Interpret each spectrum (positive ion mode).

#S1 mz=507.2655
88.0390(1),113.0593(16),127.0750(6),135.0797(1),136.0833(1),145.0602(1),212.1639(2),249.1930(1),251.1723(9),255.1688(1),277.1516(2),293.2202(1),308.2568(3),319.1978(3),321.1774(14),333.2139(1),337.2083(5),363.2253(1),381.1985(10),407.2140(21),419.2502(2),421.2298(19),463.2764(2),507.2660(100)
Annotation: Ion C24H40N2NaO8+, likely [M+Na]+ of C24H40N2O8; structure open. Likely class: Carboxylic acids and derivatives. RT = 4.9 min.
Peaks:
88.0390 C3H6NO2+
113.0593 C6H9O2+
127.0750 C7H11O2+
212.1639 C12H22NO2+
251.1723 C12H24N2NaO2+
255.1688 C13H23N2O3+
277.1516 C13H22N2NaO3+
308.2568 C19H34NO2+
319.1978 C16H28N2NaO3+
321.1774 C15H26N2NaO4+
337.2083 C16H30N2NaO4+
381.1985 C17H30N2NaO6+
407.2140 C19H32N2NaO6+
419.2502 C21H36N2NaO5+ loss of C3H4O3
421.2298 C20H34N2NaO6+ loss of C4H6O2
463.2764 C23H40N2NaO6+ loss of CO2
507.2660 C24H40N2NaO8+ precursor

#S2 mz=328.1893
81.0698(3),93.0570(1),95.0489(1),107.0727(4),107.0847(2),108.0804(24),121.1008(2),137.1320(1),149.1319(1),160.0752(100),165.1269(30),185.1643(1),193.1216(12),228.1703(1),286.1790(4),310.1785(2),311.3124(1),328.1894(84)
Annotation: The ion is C20H26NO3+. RT = 5.0 min.
Peaks:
108.0804 C7H10N+
160.0752 C10H10NO+
165.1269 C11H17O+
193.1216 C12H17O2+
328.1894 C20H26NO3+ precursor

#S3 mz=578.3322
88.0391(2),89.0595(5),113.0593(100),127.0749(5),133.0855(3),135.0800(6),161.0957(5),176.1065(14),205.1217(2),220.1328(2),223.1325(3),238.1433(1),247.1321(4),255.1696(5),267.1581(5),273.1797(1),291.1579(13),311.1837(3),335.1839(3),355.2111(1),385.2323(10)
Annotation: Ion C31H48NO9+, likely [M+NH4]+ of C31H44O9; structure open. Likely class: Benzene and substituted derivatives. RT = 5.0 min.
Candidates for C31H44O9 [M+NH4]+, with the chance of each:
C=C(C)C(=O)OCCOCCOc1ccc(C(C)(C)c2ccc(OCCOCCOCCOCCO)cc2)cc1 (in silico) (0.19)
something else (0.81)
Peaks:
113.0593 C6H9O2+
127.0749 C7H11O2+
135.0800 C9H11O+
161.0957 C11H13O+
176.1065 C11H14NO+
247.1321 C15H19O3+
267.1581 C15H23O4+
291.1579 C17H23O4+

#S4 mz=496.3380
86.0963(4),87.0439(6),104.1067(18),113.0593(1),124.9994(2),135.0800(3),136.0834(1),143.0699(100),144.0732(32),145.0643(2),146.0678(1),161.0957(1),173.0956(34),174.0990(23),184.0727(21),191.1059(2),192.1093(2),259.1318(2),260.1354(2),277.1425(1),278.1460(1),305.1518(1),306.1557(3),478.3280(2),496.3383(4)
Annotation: The ion is C24H51NO7P+. Likely class: Glycerophospholipids. RT = 5.0 min.
Peaks:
87.0439 C4H7O2+
104.1067 C5H14NO+
143.0699 C7H11O3+
173.0956 C12H13O+
184.0727 C5H15NO4P+
496.3383 C24H51NO7P+ precursor

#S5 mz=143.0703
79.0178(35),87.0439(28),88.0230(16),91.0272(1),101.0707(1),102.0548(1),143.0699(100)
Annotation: The ion is C7H11O3+. Possibly formed in the source. RT = 5.1 min.
Peaks:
79.0178 C5H3O+ loss of C2H8O2
87.0439 C4H7O2+ loss of C3H4O
143.0699 C7H11O3+ precursor

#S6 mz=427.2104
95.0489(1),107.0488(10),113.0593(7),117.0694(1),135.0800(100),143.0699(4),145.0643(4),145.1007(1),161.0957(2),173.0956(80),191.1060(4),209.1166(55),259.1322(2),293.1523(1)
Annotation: The ion is C25H31O6+. Likely class: Benzene and substituted derivatives. RT = 5.1 min.
Peaks:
107.0488 C7H7O+
113.0593 C6H9O2+
135.0800 C9H11O+
143.0699 C7H11O3+
173.0956 C12H13O+
209.1166 C12H17O3+

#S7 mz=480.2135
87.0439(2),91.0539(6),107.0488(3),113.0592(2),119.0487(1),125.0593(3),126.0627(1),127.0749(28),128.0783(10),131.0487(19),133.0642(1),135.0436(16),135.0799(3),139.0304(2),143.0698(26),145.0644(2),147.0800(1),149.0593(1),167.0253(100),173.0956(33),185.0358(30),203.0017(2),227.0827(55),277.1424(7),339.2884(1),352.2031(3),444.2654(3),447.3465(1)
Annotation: Ion C25H35ClNO6+, likely [M+NH4]+ of C25H31ClO6; structure open. RT = 5.1 min.
Candidates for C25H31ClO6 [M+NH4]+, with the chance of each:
C=C(C)C(=O)OCC(O)COc1ccc(C(C)(C)c2ccc(OCC(O)CCl)cc2)cc1 (in silico) (0.22)
something else (0.78)
Peaks:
91.0539 C7H7+
127.0749 C7H11O2+
131.0487 C9H7O+
135.0436 C8H7O2+
143.0698 C7H11O3+
167.0253 C9H8ClO+
173.0956 C12H13O+
185.0358 C9H10ClO2+
227.0827 C12H16ClO2+
277.1424 C16H21O4+

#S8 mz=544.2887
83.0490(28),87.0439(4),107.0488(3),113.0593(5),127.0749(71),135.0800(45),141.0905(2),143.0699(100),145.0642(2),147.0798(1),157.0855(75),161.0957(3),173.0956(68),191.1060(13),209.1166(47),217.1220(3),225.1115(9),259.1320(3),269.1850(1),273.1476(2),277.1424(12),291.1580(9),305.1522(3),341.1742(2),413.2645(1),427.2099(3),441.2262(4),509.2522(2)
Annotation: Ion C30H42NO8+, likely [M+NH4]+ of C30H38O8; structure open. Likely class: Benzene and substituted derivatives. RT = 5.1 min.
Candidates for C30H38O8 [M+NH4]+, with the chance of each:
C=C(C)C(=O)OCC(O)COc1ccc(C(C)(C)c2ccc(OCC(O)COC(=O)C(=C)CC)cc2)cc1 (in silico) (0.13)
something else (0.87)
Peaks:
83.0490 C5H7O+
87.0439 C4H7O2+
113.0593 C6H9O2+
127.0749 C7H11O2+
135.0800 C9H11O+
143.0699 C7H11O3+
157.0855 C8H13O3+
173.0956 C12H13O+
191.1060 C12H15O2+
209.1166 C12H17O3+
225.1115 C12H17O4+
277.1424 C16H21O4+
291.1580 C17H23O4+

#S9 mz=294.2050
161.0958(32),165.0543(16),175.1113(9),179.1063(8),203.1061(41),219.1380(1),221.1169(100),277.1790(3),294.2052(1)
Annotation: The ion is C17H28NO3+. Likely class: Benzene and substituted derivatives. RT = 5.2 min.
Peaks:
161.0958 C11H13O+
165.0543 C9H9O3+
175.1113 C12H15O+
179.1063 C11H15O2+
221.1169 C13H17O3+ loss of C4H11N
294.2052 C17H28NO3+ precursor

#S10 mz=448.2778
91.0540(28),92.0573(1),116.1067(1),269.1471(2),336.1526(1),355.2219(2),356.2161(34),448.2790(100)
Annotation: Unknown. RT = 5.2 min

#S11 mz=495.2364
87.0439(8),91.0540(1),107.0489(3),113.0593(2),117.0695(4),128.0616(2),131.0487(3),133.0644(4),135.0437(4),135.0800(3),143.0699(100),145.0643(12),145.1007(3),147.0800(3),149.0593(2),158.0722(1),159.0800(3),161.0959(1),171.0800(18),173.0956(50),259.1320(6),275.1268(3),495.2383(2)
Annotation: The ion is C29H35O7+. Likely class: Benzene and substituted derivatives. RT = 5.2 min.
Peaks:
87.0439 C4H7O2+
117.0695 C9H9+
133.0644 C9H9O+
135.0437 C8H7O2+
143.0699 C7H11O3+
145.0643 C10H9O+
171.0800 C12H11O+
173.0956 C12H13O+
259.1320 C16H19O3+
495.2383 C29H35O7+ precursor

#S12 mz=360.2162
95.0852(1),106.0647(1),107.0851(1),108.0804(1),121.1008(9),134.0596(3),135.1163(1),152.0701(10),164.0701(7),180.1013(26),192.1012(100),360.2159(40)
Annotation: The ion is C21H30NO4+. RT = 5.3 min.
Peaks:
121.1008 C9H13+
152.0701 C8H10NO2+
164.0701 C9H10NO2+
180.1013 C10H14NO2+
192.1012 C11H14NO2+
360.2159 C21H30NO4+ precursor

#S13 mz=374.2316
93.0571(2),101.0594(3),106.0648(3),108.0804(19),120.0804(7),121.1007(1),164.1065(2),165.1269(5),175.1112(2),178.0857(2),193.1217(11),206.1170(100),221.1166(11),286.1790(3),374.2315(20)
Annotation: Best ion formula, uncertain: C22H32NO4+. RT = 5.3 min.
Peaks:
108.0804 C7H10N+
120.0804 C8H10N+
165.1269 C11H17O+
193.1217 C12H17O2+
206.1170 C12H16NO2+
221.1166 C13H17O3+
374.2315 C22H32NO4+ precursor

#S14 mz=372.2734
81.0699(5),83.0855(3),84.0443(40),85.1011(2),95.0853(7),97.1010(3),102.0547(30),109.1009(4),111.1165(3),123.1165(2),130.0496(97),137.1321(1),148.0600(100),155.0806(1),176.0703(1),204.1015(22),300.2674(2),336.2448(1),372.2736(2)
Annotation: Ion C20H38NO5+, likely [M+H]+ of C20H37NO5; structure open. RT = 5.3 min.
Candidates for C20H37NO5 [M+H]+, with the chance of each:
2-(pentadecanoylamino)pentanedioic acid, CCCCCCCCCCCCCCC(=O)NC(CCC(=O)O)C(=O)O (in silico) (0.10)
something else (0.90)
Peaks:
81.0699 C6H9+
84.0443 C4H6NO+
95.0853 C7H11+
102.0547 C4H8NO2+
130.0496 C5H8NO3+
148.0600 C5H10NO4+
204.1015 C12H14NO2+
372.2736 C20H38NO5+ precursor

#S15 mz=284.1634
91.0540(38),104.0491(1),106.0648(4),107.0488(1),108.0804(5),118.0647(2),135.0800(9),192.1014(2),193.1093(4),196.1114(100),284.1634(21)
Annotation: Ion C18H22NO2+, likely [M+H]+ of C18H21NO2; structure open. RT = 5.3 min.
Candidates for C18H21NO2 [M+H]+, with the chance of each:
ethyl 3-(N-benzylanilino)propanoate, CCOC(=O)CCN(Cc1ccccc1)c1ccccc1 (0.25)
methyl (2R)-3-(N-benzylanilino)-2-methylpropanoate, COC(=O)C(C)CN(Cc1ccccc1)c1ccccc1 (0.04)
something else (0.71)
Peaks:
91.0540 C7H7+
108.0804 C7H10N+
135.0800 C9H11O+
196.1114 C14H14N+ loss of C4H8O2
284.1634 C18H22NO2+ precursor

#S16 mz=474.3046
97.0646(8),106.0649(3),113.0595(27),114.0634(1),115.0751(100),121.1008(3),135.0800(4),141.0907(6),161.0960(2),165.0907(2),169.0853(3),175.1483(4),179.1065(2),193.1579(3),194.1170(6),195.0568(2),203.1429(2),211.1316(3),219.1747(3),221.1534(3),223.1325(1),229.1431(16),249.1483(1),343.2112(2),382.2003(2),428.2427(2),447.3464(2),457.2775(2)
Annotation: Ion C24H44NO8+, likely [M+NH4]+ of C24H40O8; structure open. RT = 5.3 min.
Peaks:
97.0646 C6H9O+
113.0595 C6H9O2+
115.0751 C6H11O2+
135.0800 C9H11O+
141.0907 C8H13O2+
194.1170 C11H16NO2+
229.1431 C12H21O4+

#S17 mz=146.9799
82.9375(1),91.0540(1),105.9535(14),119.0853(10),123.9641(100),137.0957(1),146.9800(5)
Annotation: Unassigned. RT = 5.4 min

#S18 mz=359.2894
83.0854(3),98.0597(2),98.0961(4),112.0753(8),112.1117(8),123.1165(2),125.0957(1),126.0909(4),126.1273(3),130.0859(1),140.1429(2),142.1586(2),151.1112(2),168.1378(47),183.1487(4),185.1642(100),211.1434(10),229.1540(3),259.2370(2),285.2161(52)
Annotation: Ion C19H39N2O4+, likely [M+H]+ of C19H38N2O4; structure open. RT = 5.4 min.
Candidates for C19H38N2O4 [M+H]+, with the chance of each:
butyl N-[9-(butoxycarbonylamino)nonyl]carbamate, CCCCOC(=O)NCCCCCCCCCNC(=O)OCCCC (0.24)
something else (0.76)
Peaks:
98.0961 C6H12N+
112.0753 C6H10NO+
112.1117 C7H14N+
168.1378 C10H18NO+
185.1642 C10H21N2O+
285.2161 C15H29N2O3+ loss of C4H10O

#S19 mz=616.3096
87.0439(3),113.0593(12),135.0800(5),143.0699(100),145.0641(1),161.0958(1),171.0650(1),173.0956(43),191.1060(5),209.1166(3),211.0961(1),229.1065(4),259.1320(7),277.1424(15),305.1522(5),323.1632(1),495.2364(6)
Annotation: Ion C33H46NO10+, likely [M+NH4]+ of C33H42O10; structure open. Likely class: Benzene and substituted derivatives. RT = 5.4 min.
Peaks:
113.0593 C6H9O2+
135.0800 C9H11O+
143.0699 C7H11O3+
173.0956 C12H13O+
191.1060 C12H15O2+
259.1320 C16H19O3+
277.1424 C16H21O4+
305.1522 C21H21O2+
495.2364 C29H35O7+

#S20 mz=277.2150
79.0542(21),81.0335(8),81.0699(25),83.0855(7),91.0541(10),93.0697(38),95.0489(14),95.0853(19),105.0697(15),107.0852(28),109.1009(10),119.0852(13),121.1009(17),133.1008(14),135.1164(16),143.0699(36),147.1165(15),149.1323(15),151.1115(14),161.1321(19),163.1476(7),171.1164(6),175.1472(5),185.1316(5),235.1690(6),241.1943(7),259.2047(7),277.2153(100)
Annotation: The ion is C18H29O2+. RT = 5.4 min.
Peaks:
79.0542 C6H7+
81.0335 C5H5O+
81.0699 C6H9+
83.0855 C6H11+
91.0541 C7H7+
93.0697 C7H9+
95.0489 C6H7O+
95.0853 C7H11+
105.0697 C8H9+
107.0852 C8H11+
109.1009 C8H13+
119.0852 C9H11+
121.1009 C9H13+
133.1008 C10H13+
135.1164 C10H15+
147.1165 C11H15+
149.1323 C11H17+
151.1115 C10H15O+
161.1321 C12H17+
163.1476 C12H19+
175.1472 C13H19+
235.1690 C15H23O2+ loss of C3H6
241.1943 C18H25+ loss of 2 H2O
259.2047 C18H27O+ loss of H2O
277.2153 C18H29O2+ precursor

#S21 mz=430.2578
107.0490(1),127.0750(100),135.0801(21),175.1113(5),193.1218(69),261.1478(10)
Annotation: Ion C25H36NO5+, likely [M+NH4]+ of C25H32O5; structure open. Likely class: Benzene and substituted derivatives. RT = 5.4 min.
Candidates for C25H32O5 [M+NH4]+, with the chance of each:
C=C(C)C(=O)OC(C)COc1ccc(C(C)(C)c2ccc(OCC(C)O)cc2)cc1 (in silico) (0.15)
something else (0.85)
Peaks:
127.0750 C7H11O2+
135.0801 C9H11O+
175.1113 C12H15O+
193.1218 C12H17O2+
261.1478 C16H21O3+

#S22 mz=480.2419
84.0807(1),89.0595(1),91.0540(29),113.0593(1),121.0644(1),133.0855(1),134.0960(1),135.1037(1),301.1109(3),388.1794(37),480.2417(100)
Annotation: Precursor ion composition C21H38NO11+; no structure assigned. RT = 5.5 min.
Peaks:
91.0540 C7H7+
301.1109 C10H21O10+
388.1794 C14H30NO11+ loss of C7H8
480.2417 C21H38NO11+ precursor

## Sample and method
Organism: Homo sapiens
Instrument: Q Exactive
Method: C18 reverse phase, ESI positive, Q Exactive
Extract: methanol-water (1:1)
Material: tooth powder
Clinical group: no disease reported
Title: phase2 1000 teeth
Tags: Teeth, Stains
Repository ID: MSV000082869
